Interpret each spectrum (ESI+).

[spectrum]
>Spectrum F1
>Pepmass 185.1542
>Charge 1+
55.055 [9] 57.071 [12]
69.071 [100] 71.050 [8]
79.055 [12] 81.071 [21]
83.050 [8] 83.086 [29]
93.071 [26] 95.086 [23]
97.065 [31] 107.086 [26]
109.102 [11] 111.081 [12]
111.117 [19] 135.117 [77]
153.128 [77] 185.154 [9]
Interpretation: Fragment formulas: 153.128 C10H17O+, 135.117 C10H15+, 69.071 C5H9+. Composition C11H21O2+; not identified further. Estimated probability 1.00. Observed at 821 s.

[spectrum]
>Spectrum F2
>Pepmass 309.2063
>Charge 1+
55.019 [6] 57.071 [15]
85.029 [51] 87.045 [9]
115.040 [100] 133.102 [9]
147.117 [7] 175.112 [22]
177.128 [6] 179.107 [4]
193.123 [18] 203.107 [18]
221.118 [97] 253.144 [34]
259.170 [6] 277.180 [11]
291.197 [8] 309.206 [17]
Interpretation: Composition C18H29O4+; not identified further. Estimated probability 0.97. Observed at 822 s.

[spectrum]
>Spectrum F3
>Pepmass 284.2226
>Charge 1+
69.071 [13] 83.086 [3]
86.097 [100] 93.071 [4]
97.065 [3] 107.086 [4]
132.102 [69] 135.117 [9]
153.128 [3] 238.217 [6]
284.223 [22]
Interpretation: Composition C16H30NO3+; not identified further. Estimated probability 1.00. Observed at 822 s.

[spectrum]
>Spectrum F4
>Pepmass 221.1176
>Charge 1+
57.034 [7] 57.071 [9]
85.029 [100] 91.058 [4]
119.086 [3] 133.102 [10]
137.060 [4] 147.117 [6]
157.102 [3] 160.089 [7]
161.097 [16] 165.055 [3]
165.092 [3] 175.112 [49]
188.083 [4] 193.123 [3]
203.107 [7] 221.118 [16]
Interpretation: Composition C13H17O3+; not identified further. Estimated probability 1.00. Observed at 824 s.

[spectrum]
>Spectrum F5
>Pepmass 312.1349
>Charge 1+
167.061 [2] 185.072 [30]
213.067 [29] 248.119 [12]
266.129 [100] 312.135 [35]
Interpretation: Main product ions: 266.129 C16H16N3O+, 185.072 C11H9N2O+. C17H18N3O3+; most likely C17H17N3O3 as [M+H]+. No structure assigned. Estimated probability 1.00. Observed at 825 s.
Possible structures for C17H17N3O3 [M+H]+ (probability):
CC(C)C(NC(=O)c1cc2c(cn1)[nH]c1ccccc12)C(=O)O (0.31)
CC(C)C(NC(=O)c1nccc2c1[nH]c1ccccc12)C(=O)O (in silico) (0.09)
something else (0.60)

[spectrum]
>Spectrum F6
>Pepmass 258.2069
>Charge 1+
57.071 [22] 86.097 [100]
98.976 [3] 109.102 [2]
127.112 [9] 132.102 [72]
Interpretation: Diagnostic: 86.097 leucine/isoleucine immonium. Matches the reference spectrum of Leu-C8:0. Formula C14H27NO3, ion [M+H]+, structure CCCCCCCC(=O)NC(CC(C)C)C(=O)O. Stereochemistry is not determined. Observed at 826 s.

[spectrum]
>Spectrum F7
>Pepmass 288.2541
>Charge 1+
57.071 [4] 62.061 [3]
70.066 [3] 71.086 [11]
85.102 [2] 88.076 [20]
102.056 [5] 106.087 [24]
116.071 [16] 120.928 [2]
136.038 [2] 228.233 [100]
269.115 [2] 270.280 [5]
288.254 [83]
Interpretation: Fragments: 228.233 C14H30NO+, 116.071 C5H10NO2+, 106.087 C4H12NO2+, 88.076 C4H10NO+. C16H34NO3+; most likely C16H33NO3 as [M+H]+. No structure assigned. Estimated probability 0.91. Observed at 828 s.

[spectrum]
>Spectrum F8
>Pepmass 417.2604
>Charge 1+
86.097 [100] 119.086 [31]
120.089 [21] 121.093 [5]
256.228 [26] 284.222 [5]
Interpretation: C20H37N2O7+; most likely C20H36N2O7 as [M+H]+. No structure assigned. Class: Carboxylic acids and derivatives. This ion alone may not settle the call. Estimated probability 0.93. Observed at 829 s.

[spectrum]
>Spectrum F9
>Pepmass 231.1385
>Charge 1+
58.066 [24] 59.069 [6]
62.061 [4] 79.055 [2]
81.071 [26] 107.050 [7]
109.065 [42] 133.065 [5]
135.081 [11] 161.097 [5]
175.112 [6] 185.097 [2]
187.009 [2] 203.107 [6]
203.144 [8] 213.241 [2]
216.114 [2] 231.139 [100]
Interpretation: Composition C15H19O2+; not identified further. Estimated probability 0.99. Observed at 829 s.

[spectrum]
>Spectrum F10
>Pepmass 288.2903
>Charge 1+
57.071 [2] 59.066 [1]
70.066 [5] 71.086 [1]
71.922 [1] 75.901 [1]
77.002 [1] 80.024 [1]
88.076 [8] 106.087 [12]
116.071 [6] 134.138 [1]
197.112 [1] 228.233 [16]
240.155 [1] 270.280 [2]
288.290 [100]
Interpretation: Assigned ions: 270.280 C17H36NO+, 228.233 C14H30NO+, 71.086 C5H11+, 57.071 C4H9+. Composition C17H38NO2+; not identified further. Estimated probability 1.00. Observed at 830 s.

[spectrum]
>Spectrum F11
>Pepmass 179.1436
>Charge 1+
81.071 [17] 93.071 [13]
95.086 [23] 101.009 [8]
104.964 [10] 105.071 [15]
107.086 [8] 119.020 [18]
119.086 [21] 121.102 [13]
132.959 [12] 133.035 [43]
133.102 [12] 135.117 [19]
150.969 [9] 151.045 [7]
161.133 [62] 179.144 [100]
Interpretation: Fragments: 161.133 C12H17+, 135.117 C10H15+, 119.086 C9H11+, 95.086 C7H11+. Composition C12H19O+; not identified further. Estimated probability 1.00. Observed at 831 s.

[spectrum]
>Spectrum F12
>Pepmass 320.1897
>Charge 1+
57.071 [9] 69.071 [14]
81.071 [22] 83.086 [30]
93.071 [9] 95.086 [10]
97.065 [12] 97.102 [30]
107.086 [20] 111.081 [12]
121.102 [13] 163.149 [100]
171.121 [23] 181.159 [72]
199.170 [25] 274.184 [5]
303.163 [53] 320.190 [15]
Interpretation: Composition C15H30NO4S+; not identified further. Class: Carboxylic acids and derivatives. Estimated probability 1.00. Observed at 831 s.

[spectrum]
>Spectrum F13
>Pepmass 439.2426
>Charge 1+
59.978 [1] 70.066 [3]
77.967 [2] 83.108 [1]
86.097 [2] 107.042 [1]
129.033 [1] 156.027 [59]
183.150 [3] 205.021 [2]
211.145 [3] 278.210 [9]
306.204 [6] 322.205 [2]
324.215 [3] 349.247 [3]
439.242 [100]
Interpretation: C20H36N2NaO7+; most likely C20H36N2O7 as [M+Na]+. No structure assigned. Class: Carboxylic acids and derivatives. Estimated probability 0.97. Observed at 832 s.
Possible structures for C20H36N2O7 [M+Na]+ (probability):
CCCCCCCC(O)CC(=O)NC(CC(C)C)C(=O)NC(CC(=O)O)C(=O)O (in silico) (0.06)
CCCCCCCC(O)CC(=O)NC(C(=O)NC(CC(=O)O)C(=O)O)C(C)CC (in silico) (0.05)
something else (0.89)

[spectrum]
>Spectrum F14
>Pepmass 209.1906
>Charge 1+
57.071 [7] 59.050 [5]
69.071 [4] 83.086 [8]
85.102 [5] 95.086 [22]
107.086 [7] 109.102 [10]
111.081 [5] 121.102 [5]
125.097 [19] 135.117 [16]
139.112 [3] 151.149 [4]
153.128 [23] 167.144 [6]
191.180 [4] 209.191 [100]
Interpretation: Assigned ions: 153.128 C10H17O+, 95.086 C7H11+. Composition C14H25O+; not identified further. Estimated probability 1.00. Observed at 832 s.
Possible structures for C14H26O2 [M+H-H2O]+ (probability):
2,4,7,9-Tetramethyl-5-decyne-4,7-diol, CC(C)CC(C)(O)C#CC(C)(O)CC(C)C (0.30)
something else (0.70)

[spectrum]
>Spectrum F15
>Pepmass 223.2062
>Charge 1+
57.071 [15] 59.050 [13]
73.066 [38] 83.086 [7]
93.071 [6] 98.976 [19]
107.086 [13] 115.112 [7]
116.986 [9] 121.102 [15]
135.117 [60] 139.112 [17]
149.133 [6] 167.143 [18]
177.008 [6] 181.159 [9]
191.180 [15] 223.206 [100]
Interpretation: Composition C15H27O+; not identified further. Estimated probability 1.00. Observed at 832 s.

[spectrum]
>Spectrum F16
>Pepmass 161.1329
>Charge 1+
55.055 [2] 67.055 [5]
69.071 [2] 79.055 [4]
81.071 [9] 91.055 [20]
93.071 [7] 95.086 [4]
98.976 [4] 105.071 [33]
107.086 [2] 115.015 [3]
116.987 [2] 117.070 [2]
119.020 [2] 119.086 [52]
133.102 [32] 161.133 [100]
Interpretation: Assigned ions: 133.102 C10H13+, 119.086 C9H11+, 105.071 C8H9+. Composition C12H17+; not identified further. Estimated probability 0.99. Observed at 834 s.

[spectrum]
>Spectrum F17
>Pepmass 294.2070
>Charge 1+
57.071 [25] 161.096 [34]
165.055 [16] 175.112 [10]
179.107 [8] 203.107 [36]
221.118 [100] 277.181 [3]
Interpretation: Fragments: 221.118 C13H17O3+, 179.107 C11H15O2+, 175.112 C12H15O+, 165.055 C9H9O3+, 161.096 C11H13O+, 57.071 C4H9+. Composition C17H28NO3+; not identified further. Class: Benzene and substituted derivatives. Estimated probability 1.00. Observed at 836 s.

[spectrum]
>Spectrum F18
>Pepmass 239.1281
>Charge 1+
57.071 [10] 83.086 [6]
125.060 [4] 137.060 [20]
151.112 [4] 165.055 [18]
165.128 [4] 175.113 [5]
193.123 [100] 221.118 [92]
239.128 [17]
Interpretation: C13H19O4+; most likely C13H18O4 as [M+H]+. No structure assigned. Estimated probability 0.98. Observed at 839 s.

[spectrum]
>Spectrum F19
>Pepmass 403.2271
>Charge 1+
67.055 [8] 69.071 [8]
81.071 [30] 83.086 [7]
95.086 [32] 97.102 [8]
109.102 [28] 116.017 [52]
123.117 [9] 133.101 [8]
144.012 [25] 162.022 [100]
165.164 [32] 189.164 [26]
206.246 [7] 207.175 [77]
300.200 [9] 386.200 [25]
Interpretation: Composition C19H35N2O5S+; not identified further. Estimated probability 0.97. Observed at 842 s.

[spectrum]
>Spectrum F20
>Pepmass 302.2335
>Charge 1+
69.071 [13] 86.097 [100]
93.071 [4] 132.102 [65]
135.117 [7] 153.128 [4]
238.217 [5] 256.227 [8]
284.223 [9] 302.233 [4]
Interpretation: Peaks explained: 132.102 C6H14NO2+, 86.097 C5H12N+, 69.071 C5H9+. C16H32NO4+; most likely C16H31NO4 as [M+H]+. No structure assigned. Class: Carboxylic acids and derivatives. Estimated probability 0.99. Observed at 852 s.

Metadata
Sample origin: Pseudomonas baetica
Instrument: Q Exactive
Preparation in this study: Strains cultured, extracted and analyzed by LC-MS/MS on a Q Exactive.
Strain: 04-6(1)
Dataset: Tiny Earth JGI strains Batch 1
Tags: Tiny Earth, JGI, Antibiotic Discovery
